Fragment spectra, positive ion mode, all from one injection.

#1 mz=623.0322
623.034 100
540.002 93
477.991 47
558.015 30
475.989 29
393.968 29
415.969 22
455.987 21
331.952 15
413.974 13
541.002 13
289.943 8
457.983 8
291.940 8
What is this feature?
Not annotated. Elutes at 590 s.

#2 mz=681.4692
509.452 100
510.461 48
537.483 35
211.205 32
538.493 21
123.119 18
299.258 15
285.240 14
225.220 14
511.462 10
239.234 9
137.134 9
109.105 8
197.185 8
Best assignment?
Ion C35H70O10P+, likely [M+H]+ of C35H69O10P; structure open. Likely class: Glycerophospholipids. Elutes at 543 s.
Assigned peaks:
137.134 = C10H17+
211.205 = C14H27O+
225.220 = C15H29O+
299.258 = C18H35O3+

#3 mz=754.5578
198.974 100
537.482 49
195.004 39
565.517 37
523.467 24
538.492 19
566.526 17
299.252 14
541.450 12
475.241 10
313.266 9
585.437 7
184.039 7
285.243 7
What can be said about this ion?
Lipid: PG 33:0 (C39H77O10P, [M+NH4]+). Elutes at 592 s.
Assigned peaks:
195.004 = C5H8O6P+
285.243 = C17H33O3+
541.450 = C32H61O6+

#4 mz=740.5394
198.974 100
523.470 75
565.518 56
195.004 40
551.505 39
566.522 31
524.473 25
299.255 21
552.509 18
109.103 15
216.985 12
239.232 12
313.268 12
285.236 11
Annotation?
PG 32:0, C38H75O10P, [M+NH4]+; phosphatidylglycerol (or its isomer BMP) by its class-specific fragments. Only the total of carbons and double bonds is known. Elutes at 592 s.
Assigned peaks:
523.470 = C33H63O4+
551.505 = C35H67O4+
565.518 = C36H69O4+

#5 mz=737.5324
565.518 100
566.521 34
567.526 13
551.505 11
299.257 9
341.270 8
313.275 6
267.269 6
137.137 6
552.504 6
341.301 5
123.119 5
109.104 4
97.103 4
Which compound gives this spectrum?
Ion C39H78O10P+, likely [M+H]+ of C39H77O10P; structure open. Likely class: Glycerophospholipids. Elutes at 513 s.
Assigned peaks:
97.103 = C7H13+
267.269 = C18H35O+
299.257 = C18H35O3+
313.275 = C19H37O3+
341.270 = C20H37O4+
551.505 = C35H67O4+
565.518 = C36H69O4+

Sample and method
Organism: Bacillus subtilis
MS platform: maXis
Genotype: morphotype S
Strain: EA-CB0015
Data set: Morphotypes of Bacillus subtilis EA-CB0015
